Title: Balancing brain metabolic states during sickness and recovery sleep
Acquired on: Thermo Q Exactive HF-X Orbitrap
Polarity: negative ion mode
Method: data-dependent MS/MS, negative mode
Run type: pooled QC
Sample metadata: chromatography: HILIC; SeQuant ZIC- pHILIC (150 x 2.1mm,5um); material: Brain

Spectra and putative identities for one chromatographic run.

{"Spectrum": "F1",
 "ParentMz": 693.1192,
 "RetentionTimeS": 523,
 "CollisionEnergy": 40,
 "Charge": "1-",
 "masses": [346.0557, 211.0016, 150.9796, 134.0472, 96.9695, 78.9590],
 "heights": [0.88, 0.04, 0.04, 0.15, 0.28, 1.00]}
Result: The ion is C20H27N10O14P2-. Class: Purine nucleotides.
Peak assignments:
m/z 78.9590 O3P-
m/z 96.9695 H2O4P-
m/z 134.0472 C5H4N5-

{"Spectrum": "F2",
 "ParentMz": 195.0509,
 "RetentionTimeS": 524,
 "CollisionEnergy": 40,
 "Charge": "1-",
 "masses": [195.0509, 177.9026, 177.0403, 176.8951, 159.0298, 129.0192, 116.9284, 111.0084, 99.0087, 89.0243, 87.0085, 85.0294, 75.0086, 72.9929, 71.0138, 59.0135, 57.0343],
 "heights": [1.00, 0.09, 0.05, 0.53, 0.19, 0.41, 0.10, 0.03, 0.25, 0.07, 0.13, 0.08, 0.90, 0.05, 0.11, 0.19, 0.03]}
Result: [M-H]- of C6H12O7. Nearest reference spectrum Gluconic acid, OC(CO)C(O)C(O)C(O)C(=O)O; the fit is partial, so an isomer is as likely.
Peak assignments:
m/z 57.0343 C3H5O-
m/z 59.0135 C2H3O2-
m/z 71.0138 C3H3O2-
m/z 72.9929 C2HO3-
m/z 75.0086 C2H3O3-
m/z 85.0294 C4H5O2-
m/z 87.0085 C3H3O3-
m/z 89.0243 C3H5O3-
m/z 99.0087 C4H3O3- (loss of C2H8O4)
m/z 111.0084 C5H3O3- (loss of CH8O4)
m/z 129.0192 C5H5O4- (loss of CH6O3)
m/z 159.0298 C6H7O5- (loss of 2 H2O)
m/z 177.0403 C6H9O6- (loss of H2O)
m/z 195.0509 precursor

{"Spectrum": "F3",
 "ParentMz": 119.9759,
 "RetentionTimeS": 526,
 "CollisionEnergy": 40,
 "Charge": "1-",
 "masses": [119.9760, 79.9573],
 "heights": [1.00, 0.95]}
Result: Likely formula C2H3NO3S ([M-H]-, ion C2H2NO3S-).
Candidates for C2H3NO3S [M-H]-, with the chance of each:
cyanomethanesulfonic acid, N#CCS(=O)(=O)O 45%
1H-azirine-2-sulfonic acid, O=S(=O)(O)C1=CN1 3%
other 52%

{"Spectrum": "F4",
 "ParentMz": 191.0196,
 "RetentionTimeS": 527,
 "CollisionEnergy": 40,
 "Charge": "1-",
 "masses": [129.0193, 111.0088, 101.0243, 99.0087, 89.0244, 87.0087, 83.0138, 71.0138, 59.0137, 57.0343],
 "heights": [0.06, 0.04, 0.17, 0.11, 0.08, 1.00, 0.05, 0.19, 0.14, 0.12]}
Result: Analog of 2-keto-3-deoxy-d-gluconic acid (O=C(O)C(=O)CC(O)C(O)CO); mass difference +13.9793, +O -H2. Formula C6H8O7, [M-H]-. Probably CH2 oxidized to a carbonyl; the site is not known. The formula is firmer than the structure.
Peak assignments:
m/z 57.0343 C3H5O-
m/z 59.0137 C2H3O2-
m/z 71.0138 C3H3O2-
m/z 83.0138 C4H3O2-
m/z 87.0087 C3H3O3-
m/z 99.0087 C4H3O3- (loss of C2H4O4)
m/z 129.0193 C5H5O4- (loss of CH2O3)

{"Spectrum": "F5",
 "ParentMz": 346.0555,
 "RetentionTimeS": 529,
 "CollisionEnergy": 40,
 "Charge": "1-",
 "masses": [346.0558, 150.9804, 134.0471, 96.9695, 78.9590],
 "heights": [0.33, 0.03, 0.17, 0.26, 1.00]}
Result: C10H14N5O7P, seen as [M-H]-. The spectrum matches adenosine 5'-monophosphate, Nc1ncnc2c1ncn2C1OC(COP(=O)(O)O)C(O)C1O (MSI level 2). The isomer 3'-AMP (Nc1ncnc2c1ncn2C1OC(CO)C(OP(=O)(O)O)C1O) fits about as well.
Peak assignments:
m/z 78.9590 O3P-
m/z 96.9695 H2O4P-
m/z 134.0471 C5H4N5-
m/z 346.0558 precursor

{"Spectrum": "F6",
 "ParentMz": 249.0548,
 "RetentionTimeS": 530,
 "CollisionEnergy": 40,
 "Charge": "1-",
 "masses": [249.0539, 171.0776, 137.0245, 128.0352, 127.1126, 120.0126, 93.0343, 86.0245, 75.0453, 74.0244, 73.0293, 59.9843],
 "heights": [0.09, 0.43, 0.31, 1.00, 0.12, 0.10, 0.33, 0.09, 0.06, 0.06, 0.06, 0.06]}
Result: Best structure, with high confidence: gamma-Glutamylcysteine, NC(CCC(=O)NC(CS)C(=O)O)C(=O)O (C8H14N2O5S, [M-H]-). Class: Carboxylic acids and derivatives.
Candidates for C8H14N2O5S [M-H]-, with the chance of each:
gamma-Glutamylcysteine, NC(CCC(=O)NC(CS)C(=O)O)C(=O)O 94%
other 6%
Peak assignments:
m/z 73.0293 C3H5O2-
m/z 74.0244 C2H4NO2- glycinate
m/z 75.0453 C3H7O2-
m/z 86.0245 C3H4NO2-
m/z 93.0343 C6H5O-
m/z 120.0126 C3H6NO2S-
m/z 128.0352 C5H6NO3- (*C(=O)CCC(N)C(=O)O)
m/z 137.0245 C7H5O3-
m/z 171.0776 C7H11N2O3- (loss of CH2O2S)
m/z 249.0539 precursor

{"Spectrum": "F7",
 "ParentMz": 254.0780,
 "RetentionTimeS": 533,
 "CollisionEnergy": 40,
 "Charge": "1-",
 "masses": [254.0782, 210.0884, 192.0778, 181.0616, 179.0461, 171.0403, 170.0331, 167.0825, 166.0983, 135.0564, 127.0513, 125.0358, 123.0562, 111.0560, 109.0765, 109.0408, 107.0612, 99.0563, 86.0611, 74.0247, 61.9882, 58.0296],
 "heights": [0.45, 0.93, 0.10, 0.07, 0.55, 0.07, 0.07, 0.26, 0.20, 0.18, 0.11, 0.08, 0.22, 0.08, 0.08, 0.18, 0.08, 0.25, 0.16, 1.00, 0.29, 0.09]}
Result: The ion is C10H12N3O5-. Class: Carboxylic acids and derivatives.
Peak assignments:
m/z 58.0296 C2H4NO-
m/z 74.0247 C2H4NO2-
m/z 86.0611 C4H8NO-
m/z 99.0563 C4H7N2O-
m/z 107.0612 C6H7N2-
m/z 109.0408 C5H5N2O-
m/z 109.0765 C6H9N2-
m/z 111.0560 C5H7N2O-
m/z 123.0562 C6H7N2O-
m/z 125.0358 C5H5N2O2-
m/z 127.0513 C5H7N2O2-
m/z 135.0564 C7H7N2O-
m/z 166.0983 C8H12N3O- (loss of C2O4)
m/z 167.0825 C8H11N2O2- (loss of C2HNO3)
m/z 171.0403 C6H7N2O4- (loss of C4H5NO)
m/z 179.0461 C8H7N2O3- (loss of C2H5NO2)
m/z 181.0616 C8H9N2O3- (loss of C2H3NO2)
m/z 192.0778 C9H10N3O2- (loss of CH2O3)
m/z 210.0884 C9H12N3O3- (loss of CO2)
m/z 254.0782 precursor

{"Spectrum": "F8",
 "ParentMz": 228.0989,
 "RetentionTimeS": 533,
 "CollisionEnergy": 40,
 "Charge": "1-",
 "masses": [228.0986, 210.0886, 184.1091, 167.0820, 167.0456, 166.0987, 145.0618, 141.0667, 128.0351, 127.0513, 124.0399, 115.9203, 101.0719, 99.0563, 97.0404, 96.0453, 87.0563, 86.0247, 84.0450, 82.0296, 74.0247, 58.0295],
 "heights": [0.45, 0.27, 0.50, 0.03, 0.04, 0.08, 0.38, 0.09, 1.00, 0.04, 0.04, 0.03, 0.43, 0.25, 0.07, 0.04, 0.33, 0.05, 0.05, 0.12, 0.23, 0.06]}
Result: Likely formula C9H15N3O4 ([M-H]-, ion C9H14N3O4-). Class: Carboxylic acids and derivatives.
Peak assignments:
m/z 58.0295 C2H4NO-
m/z 74.0247 C2H4NO2-
m/z 82.0296 C4H4NO-
m/z 84.0450 C4H6NO-
m/z 86.0247 C3H4NO2-
m/z 87.0563 C3H7N2O-
m/z 97.0404 C4H5N2O-
m/z 99.0563 C4H7N2O-
m/z 101.0719 C4H9N2O-
m/z 128.0351 C5H6NO3-
m/z 141.0667 C6H9N2O2- (loss of C3H5NO2)
m/z 145.0618 C5H9N2O3- (loss of C4H5NO)
m/z 166.0987 C8H12N3O- (loss of CH2O3)
m/z 167.0456 C7H7N2O3- (loss of C2H7NO)
m/z 184.1091 C8H14N3O2- (loss of CO2)
m/z 210.0886 C9H12N3O3- (loss of H2O)
m/z 228.0986 precursor

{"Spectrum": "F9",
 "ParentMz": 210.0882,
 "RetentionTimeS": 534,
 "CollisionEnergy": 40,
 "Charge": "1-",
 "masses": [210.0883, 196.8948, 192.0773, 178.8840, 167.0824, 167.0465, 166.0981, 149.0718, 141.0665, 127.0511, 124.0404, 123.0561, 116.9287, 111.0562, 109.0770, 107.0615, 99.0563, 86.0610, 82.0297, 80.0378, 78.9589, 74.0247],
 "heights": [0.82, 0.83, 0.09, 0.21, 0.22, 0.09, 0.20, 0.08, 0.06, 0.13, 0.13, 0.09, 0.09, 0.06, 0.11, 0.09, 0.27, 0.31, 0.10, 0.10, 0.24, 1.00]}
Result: Likely formula C9H13N3O3 ([M-H]-, ion C9H12N3O3-). Class: Carboxylic acids and derivatives.
Peak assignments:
m/z 74.0247 C2H4NO2-
m/z 80.0378 C4H4N2-•
m/z 82.0297 C4H4NO-
m/z 86.0610 C4H8NO-
m/z 99.0563 C4H7N2O-
m/z 107.0615 C6H7N2-
m/z 109.0770 C6H9N2-
m/z 111.0562 C5H7N2O- (loss of C4H5NO2)
m/z 123.0561 C6H7N2O- (loss of C3H5NO2)
m/z 124.0404 C6H6NO2- (loss of C3H6N2O)
m/z 127.0511 C5H7N2O2- (loss of C4H5NO)
m/z 141.0665 C6H9N2O2- (loss of C3H3NO)
m/z 149.0718 C8H9N2O- (loss of CH3NO2)
m/z 166.0981 C8H12N3O- (loss of CO2)
m/z 167.0465 C7H7N2O3- (loss of C2H5N)
m/z 167.0824 C8H11N2O2- (loss of HNCO)
m/z 192.0773 C9H10N3O2- (loss of H2O)
m/z 210.0883 precursor

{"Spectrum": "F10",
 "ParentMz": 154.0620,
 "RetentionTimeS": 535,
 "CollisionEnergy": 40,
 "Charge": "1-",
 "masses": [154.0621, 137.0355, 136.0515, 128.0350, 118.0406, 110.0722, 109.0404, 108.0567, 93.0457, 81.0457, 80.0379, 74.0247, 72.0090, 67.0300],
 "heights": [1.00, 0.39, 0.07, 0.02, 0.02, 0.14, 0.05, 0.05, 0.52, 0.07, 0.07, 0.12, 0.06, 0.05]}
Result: Putatively histidine (C6H9N3O2, [M-H]-): NC(Cc1cnc[nH]1)C(=O)O.
Peak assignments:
m/z 67.0300 C3H3N2- (loss of C3H5NO2)
m/z 72.0090 C2H2NO2- (loss of C4H6N2)
m/z 74.0247 C2H4NO2- glycinate
m/z 80.0379 C4H4N2-•
m/z 81.0457 C4H5N2- (*Cc1cnc[nH]1)
m/z 93.0457 C5H5N2- (loss of CH3NO2)
m/z 108.0567 C5H6N3- (loss of CH2O2)
m/z 109.0404 C5H5N2O- (loss of CH3NO)
m/z 110.0722 C5H8N3- (loss of CO2)
m/z 118.0406 C6H4N3- (loss of 2 H2O)
m/z 136.0515 C6H6N3O- (loss of H2O)
m/z 137.0355 C6H5N2O2- (loss of NH3)
m/z 154.0621 precursor

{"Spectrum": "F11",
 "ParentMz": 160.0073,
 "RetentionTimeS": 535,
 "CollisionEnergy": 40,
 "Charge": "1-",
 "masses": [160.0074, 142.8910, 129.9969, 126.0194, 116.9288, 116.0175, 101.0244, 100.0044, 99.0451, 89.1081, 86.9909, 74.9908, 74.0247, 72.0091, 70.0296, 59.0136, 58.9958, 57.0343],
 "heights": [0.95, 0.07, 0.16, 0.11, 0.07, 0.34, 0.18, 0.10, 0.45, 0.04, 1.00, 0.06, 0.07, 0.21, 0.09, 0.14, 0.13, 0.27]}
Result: The ion is C5H6NO3S-.
Peak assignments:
m/z 57.0343 C3H5O-
m/z 58.9958 C2H3S-
m/z 59.0136 C2H3O2-
m/z 70.0296 C3H4NO- (loss of C2H2O2S)
m/z 72.0091 C2H2NO2- (loss of C3H4OS)
m/z 74.0247 C2H4NO2- (loss of C3H2OS)
m/z 74.9908 C2H3OS- (loss of C3H3NO2)
m/z 86.9909 C3H3OS- (loss of C2H3NO2)
m/z 100.0044 C3H2NO3- (loss of C2H4S)
m/z 101.0244 C4H5O3- (loss of CHNS)
m/z 116.0175 C4H6NOS- (loss of CO2)
m/z 126.0194 C5H4NO3- (loss of H2S)
m/z 129.9969 C4H4NO2S- (loss of CH2O)
m/z 160.0074 precursor

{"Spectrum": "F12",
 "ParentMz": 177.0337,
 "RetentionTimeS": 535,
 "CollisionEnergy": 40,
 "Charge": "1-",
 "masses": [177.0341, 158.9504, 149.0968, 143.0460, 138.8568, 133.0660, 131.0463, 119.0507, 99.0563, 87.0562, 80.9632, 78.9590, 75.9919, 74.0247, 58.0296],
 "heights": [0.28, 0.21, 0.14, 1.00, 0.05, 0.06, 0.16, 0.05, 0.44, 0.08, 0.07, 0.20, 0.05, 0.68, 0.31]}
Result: Level 3: C5H10N2O3S | [M-H]- | Cys-gly or isomer | NC(CS)C(=O)NCC(=O)O.
Peak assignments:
m/z 58.0296 C2H4NO-
m/z 74.0247 C2H4NO2-
m/z 99.0563 C4H7N2O- (loss of CH2O2S)
m/z 131.0463 C4H7N2O3- (loss of CH2S)
m/z 143.0460 C5H7N2O3- (loss of H2S)
m/z 177.0341 precursor
